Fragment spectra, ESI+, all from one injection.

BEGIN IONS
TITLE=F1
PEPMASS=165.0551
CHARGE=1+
95.0497 100 C6H7O+ loss of C3H2O2
91.0553 41 C7H7+ loss of C2H2O3
119.0491 31 C8H7O+ loss of CH2O2
77.0399 28
123.0440 26 C7H7O2+ loss of C2H2O
105.0446 9
84.9613 8
149.0443 7
94.0436 7
96.0534 5
84.0818 5
109.0674 5
124.0485 5
65.0411 4
END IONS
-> The ion is C9H9O3+. (p = 1.00). tR 0.4 min.

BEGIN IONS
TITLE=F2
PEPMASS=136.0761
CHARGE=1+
91.0548 100 C7H7+ loss of CH3NO
103.0546 97
77.0394 63 C6H5+ loss of C2H5NO
121.0649 61
95.0498 32 C6H7O+ loss of C2H3N
105.0456 30
93.0705 18 C7H9+ loss of HNCO
107.0502 18 C7H7O+ loss of CH3N
104.0584 9
92.0589 8
102.0474 6
94.0418 5
78.0432 5
79.0544 4 C6H7+ loss of C2H3NO
END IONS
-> The ion is C8H10NO+. May be an in-source fragment. (p = 1.00). tR 0.4 min.

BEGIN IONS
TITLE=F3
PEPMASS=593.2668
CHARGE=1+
231.1347 100 C10H19N2O4+
201.0876 82 C8H13N2O4+
431.2137 71
173.0927 69 C7H13N2O3+
344.1820 67 C15H26N3O6+
86.0612 18 C4H8NO+
432.2163 15
345.1856 12
232.1375 11
243.0990 10 C10H15N2O5+
473.2214 9
314.1346 9 C13H20N3O6+
215.1030 8 C9H15N2O4+
174.0952 7
END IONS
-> Likely formula C24H40N4O13 ([M+H]+, ion C24H41N4O13+). (p = 0.93). tR 0.4 min.
Chance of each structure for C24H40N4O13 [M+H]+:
CC(C)C(NC(=O)C1CC(O)CN1C(=O)C1CC(O)CN1C(=O)C(N)COC1OC(CO)C(O)C(O)C1O)C(=O)O (in silico) 0.14
none of these 0.86

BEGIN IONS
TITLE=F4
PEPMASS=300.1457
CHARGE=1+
121.0654 100 C8H9O+
282.1340 32 C14H20NO5+ loss of H2O
136.0624 18
122.0679 11
103.0541 11 C8H7+
264.1245 9 C14H18NO4+ loss of 2 H2O
93.0713 7
96.0438 6 C5H6NO+
110.0730 6
91.0550 5 C7H7+
137.0467 5
283.1359 4
144.0647 4
162.0763 4 C6H12NO4+
END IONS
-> Likely formula C14H21NO6 ([M+H]+, ion C14H22NO6+). (p = 0.95). tR 0.5 min.
Chance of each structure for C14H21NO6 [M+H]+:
Oc1ccc(CCNCC2(O)OCC(O)C(O)C2O)cc1 (in silico) 0.06
OCC1OC(O)(CNCCc2ccc(O)cc2)C(O)C1O (in silico) 0.05
none of these 0.89

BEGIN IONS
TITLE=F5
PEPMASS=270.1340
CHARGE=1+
121.0652 100 C8H9O+
137.0464 60
252.1239 18 C13H18NO4+ loss of H2O
122.0689 9
103.0548 8 C8H7+
93.0707 7 C7H9+
132.0660 6 C5H10NO3+
91.0551 4 C7H7+
138.0489 4
253.1243 3
152.0570 3
END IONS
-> Likely formula C13H19NO5 ([M+H]+, ion C13H20NO5+). (p = 0.96). tR 0.5 min.

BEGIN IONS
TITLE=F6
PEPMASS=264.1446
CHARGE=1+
200.1284 100 C10H18NO3+ loss of CH2O2 + H2O
182.1177 22 C10H16NO2+ loss of CH6O4
131.0585 22
228.1235 19 C11H18NO4+ loss of 2 H2O
128.1073 12 C7H14NO+
201.1313 10
87.0327 10
246.1348 9 C11H20NO5+ loss of H2O
86.0971 6 C5H12N+
144.0654 6 C6H10NO3+
98.0963 6 C6H12N+
152.0582 6
114.0557 5 C5H8NO2+
126.0554 5 C6H8NO2+
END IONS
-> Likely formula C11H21NO6 ([M+H]+, ion C11H22NO6+). (p = 0.99). tR 0.5 min.
Chance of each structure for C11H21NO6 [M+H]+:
CC(C)CC(NCC(=O)C(O)C(O)CO)C(=O)O 0.19
CC(C)CC(NCC1(O)OCC(O)C1O)C(=O)O (in silico) 0.16
none of these 0.65

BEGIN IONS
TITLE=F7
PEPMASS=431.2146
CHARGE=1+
231.1345 100 C10H19N2O4+
173.0919 79 C7H13N2O3+
86.0611 66 C4H8NO+
201.0864 45
344.1821 43 C15H26N3O6+ loss of C3H5NO2
137.0457 20
169.0993 13
323.1593 10
185.1271 10
128.0704 8 C6H10NO2+
392.1776 8
174.0962 7
232.1382 7
129.1035 6 C6H13N2O+
END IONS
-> Likely formula C18H30N4O8 ([M+H]+, ion C18H31N4O8+). (p = 0.96). tR 0.5 min.
Chance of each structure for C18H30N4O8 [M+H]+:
CC(C)C(NC(=O)C1CC(O)CN1C(=O)C1CC(O)CN1C(=O)C(N)CO)C(=O)O (in silico) 0.20
none of these 0.80

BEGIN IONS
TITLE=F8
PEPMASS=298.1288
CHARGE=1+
234.1134 100 C13H16NO3+ loss of CH2O2 + H2O
120.0811 51 C8H10N+
262.1073 34 C14H16NO4+ loss of 2 H2O
132.0805 32 C9H10N+
131.0574 27
144.0807 25 C10H10N+
156.0813 23 C11H10N+
91.0548 17 C7H7+
216.1039 15
130.0667 15
87.0324 13
121.0862 11
105.0709 11 C8H9+
235.1168 11
END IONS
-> Likely formula C14H19NO6 ([M+H]+, ion C14H20NO6+). (p = 0.99). tR 0.9 min.
Chance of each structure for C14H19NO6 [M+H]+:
O=C(O)C(Cc1ccccc1)NCC1(O)OCC(O)C1O 0.28
O=CC(NC(Cc1ccccc1)C(=O)O)C(O)C(O)CO (in silico) 0.05
O=C(O)C(Cc1ccccc1)N=CC(O)C(O)C(O)CO (in silico) 0.03
none of these 0.64

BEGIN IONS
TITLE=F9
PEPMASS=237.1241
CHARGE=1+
148.1125 100 C10H14N+ loss of C2H3NO3
133.0884 19
158.0952 15
132.0816 14 C9H10N+
175.1226 14 C11H15N2+ loss of CH2O3
82.0655 12 C5H8N+
149.1132 10
143.0724 10
146.0965 8 C10H12N+ loss of C2H5NO3
176.1078 7 C11H14NO+ loss of CH3NO2
84.0816 7 C5H10N+
134.0982 5
123.0549 5 C6H7N2O+
147.0898 5
END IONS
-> The ion is C12H17N2O3+. (p = 0.99). tR 1.3 min.

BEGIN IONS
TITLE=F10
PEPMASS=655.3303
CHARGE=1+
655.3289 100 precursor
558.2782 77 C24H40N5O10+ loss of C5H7NO
231.1351 69
328.1491 28
142.0484 19 C4H6N4O2+•
559.2778 14 C28H39N4O8+ loss of CH8N2O3
445.2247 11
211.1066 9
425.1978 9
227.1042 9
332.1820 9 C14H26N3O6+
232.1370 8
622.0333 7
215.1029 7 C9H15N2O4+
END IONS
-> Likely formula C29H46N6O11 ([M+H]+, ion C29H47N6O11+). (p = 0.95). tR 1.6 min.
Chance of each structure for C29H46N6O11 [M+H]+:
CC(C)C(NC(=O)C1CC(O)CN1C(=O)C(NC(=O)C1CC(O)CN1C(=O)C1CC(O)CN1C(=O)C1CCCN1)C(C)O)C(=O)O (in silico) 0.16
none of these 0.84

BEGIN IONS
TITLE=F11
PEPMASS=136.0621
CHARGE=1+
119.0356 100 C5H3N4+ loss of NH3
136.0626 72 precursor
92.0253 26 C4H2N3+ loss of CH4N2
109.0511 13 C4H5N4+ loss of HCN
120.0349 6
94.0371 3
93.0287 3
67.0311 3
END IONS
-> Adenine, C5H5N5, [M+H]+, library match (level 2). SMILES Nc1ncnc2[nH]cnc12. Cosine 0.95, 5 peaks. tR 2.1 min.

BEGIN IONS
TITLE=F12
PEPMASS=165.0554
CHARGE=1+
123.0440 100 C7H7O2+ loss of C2H2O
84.9600 23
91.0550 13 C7H7+ loss of C2H2O3
124.0493 9
105.0411 6
119.0501 5 C8H7O+ loss of CH2O2
77.0388 5 C6H5+ loss of C3H4O3
115.0229 4
122.0799 3
122.0194 3
END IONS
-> The ion is C9H9O3+. (p = 1.00). tR 2.4 min.

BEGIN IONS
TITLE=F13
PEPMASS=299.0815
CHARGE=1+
137.0457 100 C5H5N4O+
136.0616 50
75.0272 45 C3H7S+
145.0333 40
163.0422 31 C6H11O3S+
84.0809 15
97.0298 13
103.0219 10 C4H7OS+
120.0821 7
138.0475 7
128.0707 5
221.0102 4
76.0277 4
86.0959 4
END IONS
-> C11H14N4O4S, [M+H]+: 5'-Methylthioinosine or an isomer (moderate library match). CSCC1OC(n2cnc3c(=O)nc[nH]c32)C(O)C1O. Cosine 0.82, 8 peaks. tR 2.4 min.

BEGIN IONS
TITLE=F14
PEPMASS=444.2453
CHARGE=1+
129.1030 100 C6H13N2O+
214.1187 74 C9H16N3O3+
157.0980 72 C7H13N2O2+
132.0669 35 C5H10NO3+
285.1927 17 C13H25N4O3+
267.1825 15
215.1241 11
72.0812 9 C4H10N+
158.1021 9
130.1066 8
313.1842 6
183.1498 5 C10H19N2O+
173.0946 5
86.0980 5
END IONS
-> Likely formula C19H33N5O7 ([M+H]+, ion C19H34N5O7+). (p = 0.98). tR 2.5 min.
Chance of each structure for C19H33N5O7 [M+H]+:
CC(C)C(NC(=O)CN)C(=O)NCC(=O)NC(C(=O)N1CC(O)CC1C(=O)O)C(C)C (in silico) 0.18
none of these 0.82

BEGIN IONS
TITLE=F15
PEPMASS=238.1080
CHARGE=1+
136.0763 100 C8H10NO+
123.0446 40 C7H7O2+
119.0499 34 C8H7O+
165.0575 31 C12H7N+•
91.0528 19
147.0441 15 C9H7O2+ loss of C3H9NO2
95.0486 7 C6H7O+
137.0797 7
84.9612 5
124.0478 5
82.0693 5
129.1031 4
120.0787 4
182.0817 4 C9H12NO3+ loss of C3H4O
END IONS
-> Level 3: C12H15NO4 | [M+H]+ | CCC(=O)NC(Cc1ccc(O)cc1)C(=O)O or isomer. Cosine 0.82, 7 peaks. tR 2.7 min.

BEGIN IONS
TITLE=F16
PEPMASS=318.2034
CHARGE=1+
159.1131 100 C7H15N2O2+
102.0921 35 C5H12NO+
86.0978 34
114.0919 20 C6H12NO+
84.0818 16 C5H10N+
123.1178 15 C9H15+
72.0808 15 C4H10N+
70.0656 13 C4H8N+
116.0728 12
128.1088 10
120.0818 7 C8H10N+
160.1172 6
173.1246 6
175.1214 6
END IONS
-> Likely formula C14H27N3O5 ([M+H]+, ion C14H28N3O5+). Class: Carboxylic acids and derivatives. (p = 0.94). tR 2.8 min.
Chance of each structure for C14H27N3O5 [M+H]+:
Ser-Val-Leu, CC(C)CC(NC(=O)C(NC(=O)C(N)CO)C(C)C)C(=O)O 0.13
Ser-Val-Ile, CCC(C)C(NC(=O)C(NC(=O)C(N)CO)C(C)C)C(=O)O 0.07
none of these 0.80

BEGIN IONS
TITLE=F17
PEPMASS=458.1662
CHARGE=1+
177.0551 100 C10H9O3+
178.0595 12
145.0287 12 C9H5O2+
179.0697 6
137.0608 4 C8H9O2+
309.0971 3
415.1976 2
END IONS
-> The ion is C20H28NO11+. (p = 0.92). tR 2.8 min.

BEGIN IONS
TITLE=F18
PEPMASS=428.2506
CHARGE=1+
129.1029 100 C6H13N2O+
214.1188 65 C9H16N3O3+
157.0968 54 C7H13N2O2+
171.1138 22 C8H15N2O2+
116.0710 20 C5H10NO2+
143.1181 20 C7H15N2O+
86.0979 16
72.0812 16 C4H10N+
136.0768 15 C8H10NO+
242.1506 11 C11H20N3O3+
70.0663 11 C4H8N+
285.1940 11 C13H25N4O3+
130.1030 10
173.0911 10
END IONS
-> Likely formula C19H33N5O6 ([M+H]+, ion C19H34N5O6+). Class: Polypeptides. (p = 0.91). tR 2.9 min.

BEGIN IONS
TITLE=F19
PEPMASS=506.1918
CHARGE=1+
315.1334 100 C17H19N2O4+
269.1285 68 C16H17N2O2+
136.0765 33 C8H10NO+
254.1191 27 C16H16NO2+
433.1795 18 C25H25N2O5+ loss of C2H3NO2
298.1075 17 C17H16NO4+
478.1992 17 C26H28N3O6+ loss of CO
316.1375 17
119.0736 16 C8H9N+•
252.1027 13 C16H14NO2+
270.1336 12
146.0618 11
179.0712 9 C10H11O3+
173.0925 8 C7H13N2O3+
END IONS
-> Likely formula C27H27N3O7 ([M+H]+, ion C27H28N3O7+). (p = 0.97). tR 3.0 min.
Chance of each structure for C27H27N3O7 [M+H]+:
NC1Cc2ccc(O)c(c2)Oc2ccc(cc2)CC(C(=O)O)NC(=O)C(Cc2ccc(O)cc2)NC1=O (in silico) 0.14
NC1Cc2ccc(cc2)Oc2cc(ccc2O)CC(C(=O)O)N=C(O)C(Cc2ccc(O)cc2)N=C1O (in silico) 0.03
none of these 0.83

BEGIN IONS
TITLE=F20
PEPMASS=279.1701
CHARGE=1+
120.0811 100 C8H10N+
124.0871 16
103.0550 11 C8H7+
121.0839 9
108.0451 8 C6H6NO+
156.0119 8
92.0498 6 C6H6N+
186.0321 5
204.0435 5
86.0967 3
93.0710 2
213.1150 2
END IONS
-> Likely formula C15H22N2O3 ([M+H]+, ion C15H23N2O3+). (p = 0.99). tR 3.0 min.
Chance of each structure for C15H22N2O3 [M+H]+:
H-Phe-Leu-OH, CC(C)CC(NC(=O)C(N)Cc1ccccc1)C(=O)O 0.06
Phenylalanylisoleucine, CCC(C)C(NC(=O)C(N)Cc1ccccc1)C(=O)O 0.04
none of these 0.90

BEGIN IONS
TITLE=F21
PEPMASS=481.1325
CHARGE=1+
481.1312 100 precursor
177.0562 16
223.0725 12 C11H7N6+
195.0765 5
116.0702 4
86.0965 4 C5H12N+
173.1269 3
129.1032 3
145.0295 2
187.1090 2
189.0868 2
309.1000 2
294.1410 2 C18H17FN3+
421.1170 2
END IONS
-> Level 4: C21H19FN8O3P+. tR 3.2 min.

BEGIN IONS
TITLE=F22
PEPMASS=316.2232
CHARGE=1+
86.0967 100 C5H12N+
157.1333 71 C8H17N2O+
149.0607 34 C9H9O2+
177.0535 22
145.0289 22 C9H5O2+
105.0341 16 C7H5O+
98.9755 8
110.0718 8 C5H8N3+
129.1034 8 C6H13N2O+
132.1029 8 C6H14NO2+
158.1299 6 C7H16N3O+
150.0628 6
146.0610 6 C9H8NO+
142.0662 6 C10H8N+
END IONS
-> Likely formula C15H29N3O4 ([M+H]+, ion C15H30N3O4+). (p = 0.92). tR 3.3 min.
Chance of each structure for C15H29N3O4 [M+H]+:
Ala-Leu-Leu, CC(C)CC(NC(=O)C(CC(C)C)NC(=O)C(C)N)C(=O)O 0.12
Ala-Leu-Ile, CCC(C)C(NC(=O)C(CC(C)C)NC(=O)C(C)N)C(=O)O 0.05
Ala-Ile-Ile, CCC(C)C(NC(=O)C(NC(=O)C(C)N)C(C)CC)C(=O)O 0.04
Ala-Ile-Leu, CCC(C)C(NC(=O)C(C)N)C(=O)NC(CC(C)C)C(=O)O 0.04
none of these 0.75

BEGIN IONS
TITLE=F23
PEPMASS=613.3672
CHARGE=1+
613.3658 100 precursor
175.1189 21 C6H15N4O2+
86.0974 10 C5H12N+
271.1764 10 C12H23N4O3+
326.1700 7
187.1432 6
158.0918 5
197.1298 5 C10H17N2O2+
116.0711 4 C5H10NO2+
173.0924 4 C7H13N2O3+
215.1418 4 C13H17N3+•
372.2250 4 C16H30N5O5+
129.1029 3 C6H13N2O+
115.0861 3 C5H11N2O+
END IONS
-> Likely formula C27H48N8O8 ([M+H]+, ion C27H49N8O8+). (p = 0.93). tR 3.4 min.

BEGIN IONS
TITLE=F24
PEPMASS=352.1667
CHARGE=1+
120.0806 100 C8H10N+
188.0708 75 C11H10NO2+
146.0600 21 C9H8NO+
159.0928 13 C10H11N2+
103.0527 9
189.0762 8
170.0603 8
163.1134 8
144.1064 7
350.2305 6
121.0825 6
205.0974 5 C11H13N2O2+
130.0658 5 C9H8N+
144.0823 4
END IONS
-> Tentative: H-phe-trp-oh (C20H21N3O3, [M+H]+), NC(Cc1ccccc1)C(=O)NC(Cc1c[nH]c2ccccc12)C(=O)O, or a close isomer. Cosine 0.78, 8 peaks. tR 3.5 min.

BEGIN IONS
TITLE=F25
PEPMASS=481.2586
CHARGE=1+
356.2453 100 C19H34NO5+
481.2578 99 precursor
126.0226 60 C2H8NO3S+
85.0288 43 C4H5O2+
357.2464 26
231.1600 25 C12H23O4+
302.1404 25
149.1338 24 C11H17+
269.1755 22 C15H25O4+
144.1024 22 C7H14NO2+
213.1489 21 C12H21O3+
355.2603 19 C19H35N2O4+
167.1436 17 C11H19O+
297.1714 12 C16H25O5+
END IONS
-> Likely formula C21H40N2O8S ([M+H]+, ion C21H41N2O8S+). (p = 0.95). tR 3.8 min.
Chance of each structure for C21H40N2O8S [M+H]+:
C[N+](C)(C)CC(CC(=O)[O-])OC(=O)CCCCCCCCCCC(=O)NCCS(=O)(=O)O (in silico) 0.22
none of these 0.78

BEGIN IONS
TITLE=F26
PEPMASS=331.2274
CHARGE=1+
253.1950 100 C19H25+ loss of C2H6O3
161.0965 59 C11H13O+
331.2284 56 precursor
271.2067 48 C19H27O+ loss of C2H4O2
159.1177 43 C12H15+
157.1021 42 C12H13+
175.1114 36 C12H15O+
107.0864 36 C8H11+
147.1164 36 C11H15+
105.0705 34 C8H9+
149.0606 32 C9H9O2+
149.1319 27
131.0862 25 C10H11+
119.0864 24 C9H11+
END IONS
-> The ion is C21H31O3+. (p = 1.00). tR 3.9 min.

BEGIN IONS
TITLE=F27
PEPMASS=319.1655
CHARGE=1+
148.0760 100 C9H10NO+
166.0872 71 C9H12NO2+
194.0817 66 C10H12NO3+
176.0713 24 C10H10NO2+
134.0601 24 C8H8NO+
149.0801 13
106.0670 11
135.0678 10
132.0812 9 C9H10N+
167.0921 9
259.1439 8 C15H19N2O2+ loss of C2H4O2
136.0768 7 C8H10NO+
177.0780 7
124.0754 5 C7H10NO+
END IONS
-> Likely formula C17H22N2O4 ([M+H]+, ion C17H23N2O4+). (p = 0.88). tR 4.0 min.

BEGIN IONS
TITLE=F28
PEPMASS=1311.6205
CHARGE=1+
205.0714 100 C8H13O6+
439.3567 71 C30H47O2+
145.0501 66 C6H9O4+
421.3482 51 C30H45O+
457.3658 38
163.0606 24 C6H11O5+
337.1128 18 C13H21O10+
127.0389 16 C6H7O3+
440.3596 16
615.3839 14
422.3438 12
219.1778 10
189.0873 10
423.3546 10
END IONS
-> The ion is C61H99O30+. (p = 0.98). tR 4.1 min.

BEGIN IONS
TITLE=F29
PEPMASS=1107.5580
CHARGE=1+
439.3580 100 C30H47O2+
421.3464 80 C30H45O+
163.0597 32 C6H11O5+
440.3622 30
422.3502 26
457.3686 22 C30H49O3+
145.0500 16 C6H9O4+
141.0190 14 C6H5O4+
159.0301 14 C6H7O5+
597.3811 12
403.3363 11 C30H43+
423.3607 11
615.3923 9 C36H55O8+
553.3925 9
END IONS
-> C53H86O24, [M+H]+: CC1(C)CC2C3=CCC4C5(C)CCC(OC6OC(C(=O)O)C(O)C(O)C6OC6OC(CO)C(O)C(O)C6O)C(C)(CO)C5CCC4(C)C3(C)CCC2(C)C(OC2OCC(O)C(OC3OC(CO)C(O)C(O)C3O)C2O)C1O or an isomer (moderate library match). tR 4.1 min.

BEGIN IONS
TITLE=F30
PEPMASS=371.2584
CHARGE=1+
353.2476 100 C24H33O2+ loss of H2O
197.1323 52 C15H17+
311.2017 31 C21H27O2+ loss of C3H8O
211.1487 30 C16H19+
371.2579 30 precursor
169.1013 28 C13H13+
354.2498 25
157.1021 22 C12H13+
225.1621 20
155.0857 19 C12H11+
252.1878 18 C19H24+•
183.1164 18 C14H15+
145.1024 18 C11H13+
299.1999 16 C20H27O2+ loss of C4H8O
END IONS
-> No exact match. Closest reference: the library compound, CC(CCC(=O)O)C1CCC2(O)C3C(O)CC4CC(O)CCC4(C)C3CCC12C ([M+H-2H2O]+ 373.2737), shifted by -2.0157 (-H2). (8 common, 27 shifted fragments) That gives C24H35O3+. Treat the relationship as a lead only. tR 4.6 min.

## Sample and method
Sample origin: Acinonyx jubatus
Acquired on: maXis
Sample: material: feces; health: unhealthy (liver necrosis syndrome or other condition); treatment: pre-transition diet
Study: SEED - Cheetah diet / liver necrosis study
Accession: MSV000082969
